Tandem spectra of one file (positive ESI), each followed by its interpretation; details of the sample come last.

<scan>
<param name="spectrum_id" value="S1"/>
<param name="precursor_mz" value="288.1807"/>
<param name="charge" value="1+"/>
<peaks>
  <pt mz="153.0913" intensity="100" assignment="C9H13O2+"/>
  <pt mz="99.0442" intensity="85" assignment="C5H7O2+"/>
  <pt mz="239.1290" intensity="75" assignment="C13H19O4+ loss of CH7NO"/>
  <pt mz="97.0649" intensity="72" assignment="C6H9O+"/>
  <pt mz="113.0599" intensity="71" assignment="C6H9O2+"/>
  <pt mz="95.0858" intensity="64" assignment="C7H11+"/>
  <pt mz="93.0700" intensity="60" assignment="C7H9+"/>
  <pt mz="111.0806" intensity="59" assignment="C7H11O+"/>
  <pt mz="101.0599" intensity="50" assignment="C5H9O2+"/>
  <pt mz="85.0650" intensity="48" assignment="C5H9O+"/>
  <pt mz="193.1226" intensity="47" assignment="C12H17O2+ loss of C2H9NO3"/>
  <pt mz="151.1121" intensity="46" assignment="C10H15O+"/>
  <pt mz="123.0805" intensity="42" assignment="C8H11O+"/>
  <pt mz="147.1171" intensity="42" assignment="C11H15+"/>
  <pt mz="133.1012" intensity="41" assignment="C10H13+"/>
  <pt mz="109.0650" intensity="41" assignment="C7H9O+"/>
  <pt mz="109.1013" intensity="39" assignment="C8H13+"/>
  <pt mz="161.1324" intensity="37" assignment="C12H17+"/>
  <pt mz="163.1485" intensity="36" assignment="C12H19+"/>
  <pt mz="121.1018" intensity="34" assignment="C9H13+"/>
  <pt mz="211.1324" intensity="34" assignment="C12H19O3+ loss of C2H7NO2"/>
  <pt mz="253.1441" intensity="33" assignment="C14H21O4+ loss of H2O + NH3"/>
  <pt mz="107.0856" intensity="33" assignment="C8H11+"/>
  <pt mz="100.0758" intensity="32"/>
  <pt mz="119.0854" intensity="32" assignment="C9H11+"/>
  <pt mz="214.1806" intensity="32" assignment="C12H24NO2+ loss of C2H2O3"/>
  <pt mz="179.1070" intensity="32" assignment="C11H15O2+"/>
  <pt mz="165.1283" intensity="31" assignment="C11H17O+"/>
  <pt mz="271.1549" intensity="30" assignment="C14H23O5+ loss of NH3"/>
  <pt mz="81.0702" intensity="30" assignment="C6H9+"/>
  <pt mz="95.0493" intensity="29" assignment="C6H7O+"/>
  <pt mz="123.1169" intensity="29" assignment="C9H15+"/>
  <pt mz="221.1185" intensity="28"/>
  <pt mz="175.1126" intensity="27" assignment="C12H15O+"/>
  <pt mz="235.1332" intensity="27" assignment="C14H19O3+ loss of 2 H2O + NH3"/>
  <pt mz="225.1851" intensity="27"/>
</peaks>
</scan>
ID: Ion formula C14H26NO5+; adduct and structure open. Retention time: 6.7 min.

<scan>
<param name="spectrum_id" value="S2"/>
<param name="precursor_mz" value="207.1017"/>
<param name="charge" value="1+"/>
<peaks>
  <pt mz="149.0600" intensity="100" assignment="C9H9O2+ loss of C3H6O"/>
  <pt mz="149.0963" intensity="23" assignment="C10H13O+ loss of C2H2O2"/>
  <pt mz="165.0911" intensity="20" assignment="C10H13O2+ loss of C2H2O"/>
  <pt mz="207.1018" intensity="17" assignment="precursor"/>
  <pt mz="147.1170" intensity="16"/>
  <pt mz="121.1012" intensity="13" assignment="C9H13+ loss of C3H2O3"/>
  <pt mz="189.1277" intensity="13"/>
  <pt mz="147.0807" intensity="12" assignment="C10H11O+ loss of C2H4O2"/>
  <pt mz="145.0651" intensity="12" assignment="C10H9O+ loss of C2H6O2"/>
  <pt mz="119.0857" intensity="10" assignment="C9H11+ loss of C3H4O3"/>
  <pt mz="107.0857" intensity="9" assignment="C8H11+"/>
  <pt mz="161.0958" intensity="9" assignment="C11H13O+ loss of CH2O2"/>
  <pt mz="161.1327" intensity="9"/>
  <pt mz="189.0912" intensity="8" assignment="C12H13O2+ loss of H2O"/>
  <pt mz="123.0805" intensity="8" assignment="C8H11O+ loss of C4H4O2"/>
  <pt mz="105.0700" intensity="8" assignment="C8H9+"/>
  <pt mz="165.1277" intensity="7"/>
  <pt mz="121.0650" intensity="6" assignment="C8H9O+ loss of C4H6O2"/>
  <pt mz="109.0649" intensity="6" assignment="C7H9O+ loss of C5H6O2"/>
  <pt mz="145.1017" intensity="6" assignment="C11H13+ loss of CH2O3"/>
  <pt mz="171.1170" intensity="5"/>
  <pt mz="164.0836" intensity="5"/>
  <pt mz="93.0701" intensity="5" assignment="C7H9+"/>
  <pt mz="133.1014" intensity="5" assignment="C10H13+ loss of C2H2O3"/>
  <pt mz="131.0858" intensity="4" assignment="C10H11+ loss of C2H4O3"/>
  <pt mz="95.0494" intensity="4" assignment="C6H7O+"/>
  <pt mz="87.0443" intensity="4"/>
  <pt mz="137.0599" intensity="4"/>
  <pt mz="137.0963" intensity="4"/>
  <pt mz="91.0546" intensity="3"/>
  <pt mz="81.0703" intensity="3"/>
  <pt mz="163.1480" intensity="3"/>
</peaks>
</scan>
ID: Ion formula C12H15O3+; adduct and structure open. Retention time: 6.7 min.

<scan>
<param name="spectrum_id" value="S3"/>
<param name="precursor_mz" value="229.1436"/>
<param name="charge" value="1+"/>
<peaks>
  <pt mz="109.1013" intensity="100" assignment="C8H13+"/>
  <pt mz="229.1436" intensity="55" assignment="precursor"/>
  <pt mz="173.1174" intensity="26" assignment="C9H17O3+ loss of C3H4O"/>
  <pt mz="155.1068" intensity="18" assignment="C9H15O2+ loss of C3H6O2"/>
  <pt mz="135.0805" intensity="16" assignment="C9H11O+ loss of C3H10O3"/>
  <pt mz="119.0856" intensity="9" assignment="C9H11+"/>
  <pt mz="81.0701" intensity="9" assignment="C6H9+"/>
  <pt mz="95.0856" intensity="9" assignment="C7H11+"/>
  <pt mz="93.0700" intensity="8" assignment="C7H9+"/>
  <pt mz="137.0963" intensity="7" assignment="C9H13O+ loss of C3H8O3"/>
  <pt mz="91.0544" intensity="5" assignment="C7H7+"/>
  <pt mz="103.0391" intensity="5" assignment="C4H7O3+"/>
  <pt mz="107.0855" intensity="4" assignment="C8H11+"/>
  <pt mz="83.0858" intensity="4" assignment="C6H11+"/>
  <pt mz="111.0805" intensity="4" assignment="C7H11O+"/>
  <pt mz="109.0648" intensity="4" assignment="C7H9O+"/>
  <pt mz="133.1013" intensity="3"/>
</peaks>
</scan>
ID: Likely formula C12H20O4 ([M+H]+, ion C12H21O4+). Retention time: 6.7 min.

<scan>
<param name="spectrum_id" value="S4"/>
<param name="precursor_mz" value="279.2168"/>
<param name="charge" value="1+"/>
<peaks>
  <pt mz="99.0442" intensity="100" assignment="C5H7O2+"/>
  <pt mz="87.0806" intensity="83" assignment="C5H11O+"/>
  <pt mz="109.0649" intensity="53" assignment="C7H9O+"/>
  <pt mz="133.1013" intensity="49" assignment="C10H13+"/>
  <pt mz="145.1014" intensity="45" assignment="C11H13+"/>
  <pt mz="119.0857" intensity="45" assignment="C9H11+"/>
  <pt mz="159.1171" intensity="44"/>
  <pt mz="93.0700" intensity="42" assignment="C7H9+"/>
  <pt mz="185.1326" intensity="41"/>
  <pt mz="145.1224" intensity="38" assignment="C8H17O2+"/>
  <pt mz="186.1207" intensity="34"/>
  <pt mz="105.0701" intensity="30" assignment="C8H9+"/>
  <pt mz="161.1328" intensity="30" assignment="C12H17+"/>
  <pt mz="203.1440" intensity="27"/>
  <pt mz="95.0856" intensity="25" assignment="C7H11+"/>
  <pt mz="177.1276" intensity="23" assignment="C12H17O+"/>
  <pt mz="111.0804" intensity="21" assignment="C7H11O+"/>
  <pt mz="157.1015" intensity="20"/>
  <pt mz="81.0702" intensity="19" assignment="C6H9+"/>
  <pt mz="135.0809" intensity="18" assignment="C9H11O+"/>
  <pt mz="107.0856" intensity="18" assignment="C8H11+"/>
  <pt mz="131.0856" intensity="18" assignment="C10H11+"/>
  <pt mz="153.0909" intensity="17" assignment="C9H13O2+"/>
  <pt mz="121.1013" intensity="17" assignment="C9H13+"/>
  <pt mz="109.1012" intensity="16" assignment="C8H13+"/>
  <pt mz="143.0858" intensity="15"/>
  <pt mz="95.0492" intensity="15" assignment="C6H7O+"/>
  <pt mz="85.0650" intensity="15" assignment="C5H9O+"/>
  <pt mz="183.1167" intensity="13"/>
  <pt mz="155.1067" intensity="13"/>
  <pt mz="123.0805" intensity="12" assignment="C8H11O+"/>
  <pt mz="97.0650" intensity="11" assignment="C6H9O+"/>
  <pt mz="149.0967" intensity="11" assignment="C10H13O+"/>
  <pt mz="151.0755" intensity="11"/>
  <pt mz="261.1491" intensity="11"/>
  <pt mz="135.1165" intensity="11" assignment="C10H15+"/>
</peaks>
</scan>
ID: Likely formula C14H30O5 ([M+H]+, ion C14H31O5+). Retention time: 6.8 min.
Candidates for C14H30O5 [M+H]+, with the chance of each: CCOCC(C)OCC(C)OCC(C)OCC(C)O 0.12; 2-[2-[2-(2-ethoxypropoxy)propoxy]propoxy]propan-1-ol, CCOC(C)COC(C)COC(C)COC(C)CO 0.10; not listed 0.78

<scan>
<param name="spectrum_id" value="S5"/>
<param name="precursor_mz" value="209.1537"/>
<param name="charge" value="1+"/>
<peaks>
  <pt mz="99.0806" intensity="100" assignment="C6H11O+"/>
  <pt mz="93.0700" intensity="73" assignment="C7H9+"/>
  <pt mz="133.1013" intensity="66" assignment="C10H13+ loss of C3H8O2"/>
  <pt mz="107.0856" intensity="42" assignment="C8H11+"/>
  <pt mz="99.0441" intensity="42" assignment="C5H7O2+"/>
  <pt mz="136.0475" intensity="35"/>
  <pt mz="121.1013" intensity="35" assignment="C9H13+ loss of C4H8O2"/>
  <pt mz="151.1120" intensity="34" assignment="C10H15O+ loss of C3H6O"/>
  <pt mz="135.0806" intensity="32" assignment="C9H11O+ loss of C4H10O"/>
  <pt mz="173.1326" intensity="32" assignment="C13H17+ loss of 2 H2O"/>
  <pt mz="109.1011" intensity="32" assignment="C8H13+"/>
  <pt mz="163.1118" intensity="31" assignment="C11H15O+ loss of C2H6O"/>
  <pt mz="127.0756" intensity="31" assignment="C7H11O2+ loss of C6H10"/>
  <pt mz="191.1431" intensity="30" assignment="C13H19O+ loss of H2O"/>
  <pt mz="149.1328" intensity="29" assignment="C11H17+ loss of C2H4O2"/>
  <pt mz="167.1068" intensity="27" assignment="C10H15O2+ loss of C3H6"/>
  <pt mz="81.0701" intensity="25" assignment="C6H9+"/>
  <pt mz="105.0699" intensity="25" assignment="C8H9+"/>
  <pt mz="153.0913" intensity="24" assignment="C9H13O2+ loss of C4H8"/>
  <pt mz="109.0648" intensity="24" assignment="C7H9O+"/>
  <pt mz="145.1014" intensity="24" assignment="C11H13+ loss of C2H8O2"/>
  <pt mz="149.0966" intensity="24" assignment="C10H13O+ loss of C3H8O"/>
  <pt mz="95.0494" intensity="23" assignment="C6H7O+"/>
  <pt mz="131.0856" intensity="23" assignment="C10H11+ loss of C3H10O2"/>
  <pt mz="123.0805" intensity="22" assignment="C8H11O+ loss of C5H10O"/>
  <pt mz="135.0441" intensity="22"/>
  <pt mz="85.0648" intensity="21" assignment="C5H9O+"/>
  <pt mz="209.1543" intensity="20" assignment="precursor"/>
  <pt mz="95.0856" intensity="20" assignment="C7H11+"/>
  <pt mz="135.1168" intensity="19" assignment="C10H15+ loss of C3H6O2"/>
  <pt mz="147.1172" intensity="17" assignment="C11H15+ loss of C2H6O2"/>
  <pt mz="191.1070" intensity="16"/>
  <pt mz="83.0494" intensity="16" assignment="C5H7O+"/>
  <pt mz="139.1119" intensity="16" assignment="C9H15O+ loss of C4H6O"/>
  <pt mz="111.0806" intensity="15" assignment="C7H11O+ loss of C6H10O"/>
  <pt mz="119.0856" intensity="14" assignment="C9H11+ loss of C4H10O2"/>
</peaks>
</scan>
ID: Likely formula C13H20O2 ([M+H]+, ion C13H21O2+). Retention time: 6.8 min.

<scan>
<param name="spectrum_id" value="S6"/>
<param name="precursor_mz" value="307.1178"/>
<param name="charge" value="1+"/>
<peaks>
  <pt mz="217.0498" intensity="100" assignment="C12H9O4+ loss of C4H10O2"/>
  <pt mz="289.1072" intensity="45" assignment="C16H17O5+ loss of H2O"/>
  <pt mz="307.1181" intensity="21" assignment="precursor"/>
</peaks>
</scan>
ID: Likely formula C16H18O6 ([M+H]+, ion C16H19O6+). Retention time: 6.8 min.

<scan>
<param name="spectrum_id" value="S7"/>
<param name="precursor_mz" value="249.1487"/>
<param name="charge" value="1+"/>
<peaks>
  <pt mz="249.1477" intensity="100" assignment="precursor"/>
  <pt mz="231.1381" intensity="26" assignment="C15H19O2+ loss of H2O"/>
  <pt mz="95.0492" intensity="24" assignment="C6H7O+"/>
  <pt mz="135.0805" intensity="21" assignment="C9H11O+"/>
  <pt mz="133.1012" intensity="17" assignment="C10H13+"/>
  <pt mz="193.1224" intensity="17" assignment="C12H17O2+ loss of C3H4O"/>
  <pt mz="93.0701" intensity="17" assignment="C7H9+"/>
  <pt mz="231.1013" intensity="9"/>
  <pt mz="175.1117" intensity="9" assignment="C12H15O+ loss of C3H6O2"/>
  <pt mz="99.0440" intensity="9" assignment="C5H7O2+"/>
  <pt mz="107.0854" intensity="8" assignment="C8H11+"/>
  <pt mz="189.1278" intensity="8" assignment="C13H17O+ loss of C2H4O2"/>
  <pt mz="153.0908" intensity="8" assignment="C9H13O2+ loss of C6H8O"/>
  <pt mz="141.0547" intensity="8" assignment="C7H9O3+"/>
  <pt mz="191.1071" intensity="7" assignment="C12H15O2+ loss of C3H6O"/>
  <pt mz="179.1072" intensity="7" assignment="C11H15O2+ loss of C4H6O"/>
  <pt mz="207.1388" intensity="7" assignment="C13H19O2+ loss of C2H2O"/>
  <pt mz="213.1272" intensity="6" assignment="C15H17O+ loss of 2 H2O"/>
  <pt mz="137.0601" intensity="6" assignment="C8H9O2+"/>
  <pt mz="109.0648" intensity="6" assignment="C7H9O+"/>
  <pt mz="151.0755" intensity="6" assignment="C9H11O2+ loss of C6H10O"/>
  <pt mz="95.0855" intensity="6" assignment="C7H11+"/>
  <pt mz="111.0442" intensity="6" assignment="C6H7O2+"/>
  <pt mz="131.0855" intensity="5" assignment="C10H11+"/>
  <pt mz="145.1015" intensity="5" assignment="C11H13+"/>
  <pt mz="151.1122" intensity="5" assignment="C10H15O+ loss of C5H6O2"/>
  <pt mz="157.1016" intensity="5" assignment="C12H13+ loss of C3H8O3"/>
  <pt mz="189.0914" intensity="5" assignment="C12H13O2+ loss of C3H8O"/>
  <pt mz="105.0701" intensity="5" assignment="C8H9+"/>
  <pt mz="147.1169" intensity="5" assignment="C11H15+"/>
  <pt mz="171.1170" intensity="5" assignment="C13H15+ loss of C2H6O3"/>
  <pt mz="119.0857" intensity="5" assignment="C9H11+"/>
  <pt mz="173.0965" intensity="5" assignment="C12H13O+ loss of C3H8O2"/>
  <pt mz="203.1433" intensity="5" assignment="C14H19O+ loss of CH2O2"/>
  <pt mz="121.1012" intensity="4" assignment="C9H13+"/>
  <pt mz="91.0542" intensity="4" assignment="C7H7+"/>
</peaks>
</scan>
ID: Ion formula C15H21O3+; adduct and structure open. Retention time: 6.8 min.

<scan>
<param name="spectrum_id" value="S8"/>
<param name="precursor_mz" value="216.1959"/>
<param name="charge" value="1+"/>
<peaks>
  <pt mz="163.1483" intensity="100" assignment="C12H19+ loss of 2 H2O + NH3"/>
  <pt mz="181.1588" intensity="49" assignment="C12H21O+ loss of H2O + NH3"/>
  <pt mz="83.0857" intensity="42" assignment="C6H11+"/>
  <pt mz="97.1013" intensity="35" assignment="C7H13+"/>
  <pt mz="107.0856" intensity="31" assignment="C8H11+"/>
  <pt mz="81.0701" intensity="30" assignment="C6H9+"/>
  <pt mz="121.1012" intensity="26" assignment="C9H13+ loss of C3H13NO2"/>
  <pt mz="198.1853" intensity="23" assignment="C12H24NO+ loss of H2O"/>
  <pt mz="95.0856" intensity="20" assignment="C7H11+"/>
  <pt mz="111.0805" intensity="17" assignment="C7H11O+"/>
  <pt mz="97.0649" intensity="17" assignment="C6H9O+"/>
  <pt mz="93.0700" intensity="14" assignment="C7H9+"/>
  <pt mz="125.0962" intensity="14"/>
  <pt mz="216.1957" intensity="11" assignment="precursor"/>
  <pt mz="109.1013" intensity="10" assignment="C8H13+"/>
  <pt mz="135.1169" intensity="10" assignment="C10H15+ loss of C2H11NO2"/>
  <pt mz="123.1168" intensity="8" assignment="C9H15+ loss of C3H11NO2"/>
  <pt mz="139.1118" intensity="7" assignment="C9H15O+ loss of C3H11NO"/>
  <pt mz="128.1070" intensity="7" assignment="C7H14NO+ loss of C5H12O"/>
  <pt mz="114.0914" intensity="7" assignment="C6H12NO+"/>
  <pt mz="100.0757" intensity="7" assignment="C5H10NO+"/>
  <pt mz="170.1177" intensity="6"/>
  <pt mz="86.0965" intensity="6" assignment="C5H12N+"/>
  <pt mz="79.0545" intensity="5" assignment="C6H7+"/>
  <pt mz="85.0650" intensity="5" assignment="C5H9O+"/>
  <pt mz="199.1693" intensity="4" assignment="C12H23O2+ loss of NH3"/>
  <pt mz="85.1013" intensity="4"/>
  <pt mz="86.0602" intensity="4"/>
  <pt mz="115.0753" intensity="4"/>
  <pt mz="129.0910" intensity="3"/>
  <pt mz="99.0805" intensity="3"/>
</peaks>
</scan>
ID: Ion formula C12H26NO2+; adduct and structure open. Retention time: 6.8 min.

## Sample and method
Source given for the study: environmental samples
Acquired on: Q Exactive
Setting: coral reef
Material: reef water dissolved organic matter
Study: Moorea2021 Diel PearlJam Recharge
Repository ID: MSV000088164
